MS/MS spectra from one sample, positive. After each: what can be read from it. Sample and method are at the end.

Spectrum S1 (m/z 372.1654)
large [above 20% of base peak]	231.1019 [C14H15O3+ (C3H11NO5 lost)] 245.1174 [C15H17O3+ (C2H9NO5 lost)] 259.0969 [C15H15O4+ (C2H11NO4 lost)] 263.1282 [C15H19O4+ (C2H7NO4 lost)] 273.1126 [C16H17O4+ (CH9NO4 lost)] 277.1075 [C15H17O5+ (C2H9NO3 lost)] 291.1230 [C16H19O5+ (CH7NO3 lost)] 291.1592 309.1337 [C16H21O6+ (CH5NO2 lost)] 319.1180 [C17H19O6+ (2 H2O + NH3 lost)] 319.1546 337.1284 [C17H21O7+ (H2O + NH3 lost)] 337.1654 355.1386 [C17H23O8+ (NH3 lost)]
Annotation: Likely formula C17H22O8 ([M+NH4]+, ion C17H26NO8+). (p = 0.97). Elutes at 4.8 min.

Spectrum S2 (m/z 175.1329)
large [above 20% of base peak]	75.0444 [C3H7O2+ (C6H12O lost)] 79.0545 [C6H7+ (C3H12O3 lost)] 81.0701 [C6H9+ (C3H10O3 lost)] 97.0649 [C6H9O+ (C3H10O2 lost)] 99.0804 [C6H11O+ (C3H8O2 lost)] 115.0755 [C6H11O2+ (C3H8O lost)] 117.0911 [C6H13O2+ (C3H6O lost)] 119.0858
small [below 20%]	91.0543 [C7H7+ (C2H12O3 lost)] 101.0963 [C6H13O+ (C3H6O2 lost)] 133.1014 147.0811 147.1169 157.1017
Annotation: Likely formula C9H18O3 ([M+H]+, ion C9H19O3+). (p = 0.86). Elutes at 4.6 min.

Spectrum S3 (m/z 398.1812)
large [above 20% of base peak]	99.0442 [C5H7O2+] 257.1175 [C16H17O3+ (C3H11NO5 lost)] 271.1332 [C17H19O3+ (C2H9NO5 lost)] 289.1439 [C17H21O4+ (C2H7NO4 lost)] 299.1282 [C18H19O4+ (CH9NO4 lost)] 303.1233 [C17H19O5+ (C2H9NO3 lost)] 317.1387 [C18H21O5+ (CH7NO3 lost)] 335.1495 [C18H23O6+ (CH5NO2 lost)] 345.1335 [C19H21O6+ (2 H2O + NH3 lost)] 345.1708 363.1067 363.1445 [C19H23O7+ (H2O + NH3 lost)] 381.1554 [C19H25O8+ (NH3 lost)] 398.1834 [precursor]
Annotation: Likely formula C19H24O8 ([M+NH4]+, ion C19H28NO8+). (p = 0.97). Elutes at 4.8 min.

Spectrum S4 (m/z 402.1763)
large [above 20% of base peak]	243.1021 [C15H15O3+ (C3H13NO6 lost)] 261.1129 [C15H17O4+ (C3H11NO5 lost)] 275.1282 [C16H19O4+ (C2H9NO5 lost)] 289.1075 [C16H17O5+ (C2H11NO4 lost)] 303.1232 [C17H19O5+ (CH9NO4 lost)] 307.1181 [C16H19O6+ (C2H9NO3 lost)] 321.1338 [C17H21O6+ (CH7NO3 lost)] 331.1180 [C18H19O6+ (H9NO3 lost)] 331.1549 339.1444 [C17H23O7+ (CH5NO2 lost)] 349.1286 [C18H21O7+ (2 H2O + NH3 lost)] 349.1657 367.1392 [C18H23O8+ (H2O + NH3 lost)] 385.1501 [C18H25O9+ (NH3 lost)]
Annotation: Likely formula C18H24O9 ([M+NH4]+, ion C18H28NO9+). (p = 0.98). Elutes at 4.6 min.

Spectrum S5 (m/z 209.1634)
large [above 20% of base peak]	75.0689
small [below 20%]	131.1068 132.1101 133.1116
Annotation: No confident match or formula. Elutes at 4.7 min.

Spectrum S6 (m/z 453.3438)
large [above 20% of base peak]	100.1122 [C6H14N+] 209.1651 [C12H21N2O+] 210.1491 [C12H20NO2+] 435.3334 [C24H43N4O3+ (H2O lost)] 453.3440 [precursor]
small [below 20%]	83.0857 [C6H11+] 111.0441 [C6H7O2+] 128.0707 [C6H10NO2+] 139.0865 [C7H11N2O+] 182.1541 [C11H20NO+] 226.1916 [C12H24N3O+] 227.1756 [C12H23N2O2+] 326.2807 [C18H36N3O2+ (C6H9NO2 lost)] 336.2285 [C18H30N3O3+ (C6H15NO lost)]
Annotation: Ion formula C24H45N4O4+; adduct and structure open. Likely class: Lactams. (p = 1.00). Elutes at 4.8 min.

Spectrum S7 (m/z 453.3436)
large [above 20% of base peak]	100.1121 [C6H14N+] 209.1650 [C12H21N2O+] 210.1489 [C12H20NO2+] 435.3334 [C24H43N4O3+ (H2O lost)] 453.3438 [precursor]
small [below 20%]	83.0857 [C6H11+] 111.0440 [C6H7O2+] 128.0706 [C6H10NO2+] 139.0867 [C7H11N2O+] 182.1540 [C11H20NO+] 226.1915 [C12H24N3O+] 228.1596 [C12H22NO3+] 326.2805 [C18H36N3O2+ (C6H9NO2 lost)] 336.2282 [C18H30N3O3+ (C6H15NO lost)]
Annotation: Ion formula C24H45N4O4+; adduct and structure open. Likely class: Lactams. (p = 1.00). Elutes at 4.7 min.

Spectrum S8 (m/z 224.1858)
large [above 20% of base peak]	131.1068 [C7H15O2+ (C3H11NO2 lost)] 207.1593 [C10H23O4+ (NH3 lost)]
small [below 20%]	117.0911 [C6H13O2+ (C4H13NO2 lost)] 206.1172
Annotation: Likely formula C10H22O4 ([M+NH4]+, ion C10H26NO4+). (p = 0.99). Elutes at 4.9 min.
Structure candidates for C10H22O4 [M+NH4]+, most likely first: COCC(C)OCC(C)OCC(C)O: 8% | 3-[3-(3-methoxypropoxy)propoxy]propan-1-ol, COCCCOCCCOCCCO: 7% | 1-[1-(2-methoxypropoxy)propan-2-yloxy]propan-2-ol, COC(C)COCC(C)OCC(C)O: 7% | 1-[2-(2-methoxypropoxy)propoxy]propan-2-ol, COC(C)COC(C)COCC(C)O: 3% | none of these: 75%

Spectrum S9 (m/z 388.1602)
large [above 20% of base peak]	261.1125 [C15H17O4+ (C2H9NO5 lost)] 275.0916 [C15H15O5+ (C2H11NO4 lost)] 289.1073 [C16H17O5+ (CH9NO4 lost)] 289.1437 293.1021 [C15H17O6+ (C2H9NO3 lost)] 307.1180 [C16H19O6+ (CH7NO3 lost)] 307.1542 317.1387 325.1284 [C16H21O7+ (CH5NO2 lost)] 335.1122 [C17H19O7+ (2 H2O + NH3 lost)] 335.1493 353.1230 [C17H21O8+ (H2O + NH3 lost)] 353.1602 371.1338 [C17H23O9+ (NH3 lost)]
Annotation: Likely formula C17H22O9 ([M+NH4]+, ion C17H26NO9+). Likely class: Prenol lipids. (p = 0.98). Elutes at 4.7 min.

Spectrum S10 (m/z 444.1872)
large [above 20% of base peak]	89.0598 [C4H9O2+] 99.0441 [C5H7O2+] 299.1281 [C18H19O4+ (C2H11NO6 lost)] 303.1229 [C17H19O5+ (C3H11NO5 lost)] 317.1388 [C18H21O5+ (C2H9NO5 lost)] 331.1180 [C18H19O6+ (C2H11NO4 lost)] 345.1334 [C19H21O6+ (CH9NO4 lost)] 349.1286 [C18H21O7+ (C2H9NO3 lost)] 363.1440 [C19H23O7+ (CH7NO3 lost)] 373.1279 [C20H21O7+ (H9NO3 lost)] 381.1554 [C19H25O8+ (CH5NO2 lost)] 391.1388 [C20H23O8+ (2 H2O + NH3 lost)] 409.1503 [C20H25O9+ (H2O + NH3 lost)] 427.1629
Annotation: Likely formula C20H26O10 ([M+NH4]+, ion C20H30NO10+). (p = 0.93). Elutes at 4.7 min.

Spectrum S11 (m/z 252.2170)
large [above 20% of base peak]	131.1068 [C7H15O2+ (C5H15NO2 lost)] 207.1593 [C10H23O4+ (C2H7N lost)]
small [below 20%]	117.0910 [C6H13O2+ (C6H17NO2 lost)] 174.0547 234.1123 252.2181 [precursor]
Annotation: Likely formula C12H26O4 ([M+NH4]+, ion C12H30NO4+). Likely class: Organooxygen compounds. (p = 0.92). Elutes at 4.7 min.

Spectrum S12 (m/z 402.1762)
large [above 20% of base peak]	261.1127 [C15H17O4+ (C3H11NO5 lost)] 275.1282 [C16H19O4+ (C2H9NO5 lost)] 289.1076 [C16H17O5+ (C2H11NO4 lost)] 303.1232 [C17H19O5+ (CH9NO4 lost)] 307.1181 [C16H19O6+ (C2H9NO3 lost)] 321.1338 [C17H21O6+ (CH7NO3 lost)] 331.1180 [C18H19O6+ (H9NO3 lost)] 331.1548 335.1133 [C17H19O7+ (CH9NO2 lost)] 339.1446 [C17H23O7+ (CH5NO2 lost)] 349.1284 [C18H21O7+ (2 H2O + NH3 lost)] 349.1656 367.1392 [C18H23O8+ (H2O + NH3 lost)] 385.1493 [C18H25O9+ (NH3 lost)]
Annotation: Likely formula C18H24O9 ([M+NH4]+, ion C18H28NO9+). (p = 0.97). Elutes at 4.8 min.

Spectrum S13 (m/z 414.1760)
large [above 20% of base peak]	273.1126 [C16H17O4+ (C3H11NO5 lost)] 287.1283 [C17H19O4+ (C2H9NO5 lost)] 301.1075 [C17H17O5+ (C2H11NO4 lost)] 315.1230 [C18H19O5+ (CH9NO4 lost)] 315.1597 319.1181 [C17H19O6+ (C2H9NO3 lost)] 333.1337 [C18H21O6+ (CH7NO3 lost)] 343.1547 351.1444 [C18H23O7+ (CH5NO2 lost)] 361.1283 [C19H21O7+ (2 H2O + NH3 lost)] 361.1660 379.1393 [C19H23O8+ (H2O + NH3 lost)] 379.1772 397.1487 [C19H25O9+ (NH3 lost)]
Annotation: Ion formula C19H28NO9+; adduct and structure open. (p = 1.00). Elutes at 4.8 min.

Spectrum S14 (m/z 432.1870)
large [above 20% of base peak]	273.1125 [C16H17O4+ (C3H13NO6 lost)] 291.1230 [C16H19O5+ (C3H11NO5 lost)] 301.1075 [C17H17O5+ (C2H13NO5 lost)] 305.1385 [C17H21O5+ (C2H9NO5 lost)] 319.1180 [C17H19O6+ (C2H11NO4 lost)] 333.1337 [C18H21O6+ (CH9NO4 lost)] 337.1286 [C17H21O7+ (C2H9NO3 lost)] 347.1128 [C18H19O7+ (CH11NO3 lost)] 351.1442 [C18H23O7+ (CH7NO3 lost)] 361.1281 [C19H21O7+ (H9NO3 lost)] 365.1234 [C18H21O8+ (CH9NO2 lost)] 369.1557 [C18H25O8+ (CH5NO2 lost)] 379.1391 [C19H23O8+ (2 H2O + NH3 lost)] 397.1499 [C19H25O9+ (H2O + NH3 lost)]
Annotation: Likely formula C19H26O10 ([M+NH4]+, ion C19H30NO10+). (p = 0.93). Elutes at 4.8 min.

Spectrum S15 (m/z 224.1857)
large [above 20% of base peak]	131.1067 [C7H15O2+ (C3H11NO2 lost)] 207.1592 [C10H23O4+ (NH3 lost)]
small [below 20%]	117.0911 [C6H13O2+ (C4H13NO2 lost)]
Annotation: Likely formula C10H22O4 ([M+NH4]+, ion C10H26NO4+). Likely class: Organooxygen compounds. (p = 0.99). Elutes at 4.8 min.
Structure candidates for C10H22O4 [M+NH4]+, most likely first: COCC(C)OCC(C)OCC(C)O: 8% | 3-[3-(3-methoxypropoxy)propoxy]propan-1-ol, COCCCOCCCOCCCO: 7% | 1-[1-(2-methoxypropoxy)propan-2-yloxy]propan-2-ol, COC(C)COCC(C)OCC(C)O: 7% | 1-[2-(2-methoxypropoxy)propoxy]propan-2-ol, COC(C)COC(C)COCC(C)O: 3% | none of these: 75%

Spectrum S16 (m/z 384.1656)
large [above 20% of base peak]	257.1176 [C16H17O3+ (C2H9NO5 lost)] 275.1281 [C16H19O4+ (C2H7NO4 lost)] 285.1125 [C17H17O4+ (CH9NO4 lost)] 285.1487 303.1232 [C17H19O5+ (CH7NO3 lost)] 303.1594 321.1338 [C17H21O6+ (CH5NO2 lost)] 331.1178 [C18H19O6+ (2 H2O + NH3 lost)] 331.1547 349.1284 [C18H21O7+ (H2O + NH3 lost)] 349.1655 367.1393 [C18H23O8+ (NH3 lost)] 367.1770 384.1664 [precursor]
Annotation: Ion formula C18H26NO8+; adduct and structure open. (p = 1.00). Elutes at 4.8 min.

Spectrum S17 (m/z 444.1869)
large [above 20% of base peak]	87.0442 [C4H7O2+] 89.0599 [C4H9O2+] 99.0441 [C5H7O2+] 303.1230 [C17H19O5+ (C3H11NO5 lost)] 317.1389 [C18H21O5+ (C2H9NO5 lost)] 331.1181 [C18H19O6+ (C2H11NO4 lost)] 345.1336 [C19H21O6+ (CH9NO4 lost)] 349.1285 [C18H21O7+ (C2H9NO3 lost)] 363.1443 [C19H23O7+ (CH7NO3 lost)] 373.1281 [C20H21O7+ (H9NO3 lost)] 381.1552 [C19H25O8+ (CH5NO2 lost)] 391.1389 [C20H23O8+ (2 H2O + NH3 lost)] 409.1496 [C20H25O9+ (H2O + NH3 lost)] 427.1625
Annotation: Likely formula C20H26O10 ([M+NH4]+, ion C20H30NO10+). (p = 0.98). Elutes at 4.8 min.

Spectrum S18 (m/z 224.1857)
large [above 20% of base peak]	131.1067 [C7H15O2+ (C3H11NO2 lost)] 207.1592 [C10H23O4+ (NH3 lost)]
small [below 20%]	117.0911 [C6H13O2+ (C4H13NO2 lost)]
Annotation: Likely formula C10H22O4 ([M+NH4]+, ion C10H26NO4+). Likely class: Organooxygen compounds. (p = 0.99). Elutes at 4.7 min.
Structure candidates for C10H22O4 [M+NH4]+, most likely first: COCC(C)OCC(C)OCC(C)O: 8% | 3-[3-(3-methoxypropoxy)propoxy]propan-1-ol, COCCCOCCCOCCCO: 7% | 1-[1-(2-methoxypropoxy)propan-2-yloxy]propan-2-ol, COC(C)COCC(C)OCC(C)O: 7% | 1-[2-(2-methoxypropoxy)propoxy]propan-2-ol, COC(C)COC(C)COCC(C)O: 3% | none of these: 75%

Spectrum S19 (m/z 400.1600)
large [above 20% of base peak]	89.0598 [C4H9O2+] 273.1124 [C16H17O4+ (C2H9NO5 lost)] 301.1074 [C17H17O5+ (CH9NO4 lost)] 301.1437 319.1179 [C17H19O6+ (CH7NO3 lost)] 319.1544 329.1385 337.1282 [C17H21O7+ (CH5NO2 lost)] 347.1121 [C18H19O7+ (2 H2O + NH3 lost)] 347.1496 365.1230 [C18H21O8+ (H2O + NH3 lost)] 365.1605 383.1339 [C18H23O9+ (NH3 lost)] 383.1715
Annotation: Likely formula C18H22O9 ([M+NH4]+, ion C18H26NO9+). (p = 0.97). Elutes at 4.7 min.

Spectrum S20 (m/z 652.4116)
large [above 20% of base peak]	89.0598 [C4H9O2+] 133.0860 [C6H13O3+]
small [below 20%]	87.0442 [C4H7O2+] 131.0704 [C6H11O3+] 177.1123 [C8H17O4+] 635.3852 [C28H59O15+ (NH3 lost)]
Annotation: Level 3: C28H58O15 | [M+NH4]+ | HO-PEG14-OH or isomer | OCCOCCOCCOCCOCCOCCOCCOCCOCCOCCOCCOCCOCCOCCO. Elutes at 4.7 min.

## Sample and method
Source given for the study: environmental samples
Acquired on: Q Exactive
Study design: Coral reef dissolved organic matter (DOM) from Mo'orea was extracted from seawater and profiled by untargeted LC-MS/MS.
Material: seawater DOM (PPL extract)
Setting: coral reef, Mo'orea
Method: Q Exactive LC-MS/MS, PPL extract
Title: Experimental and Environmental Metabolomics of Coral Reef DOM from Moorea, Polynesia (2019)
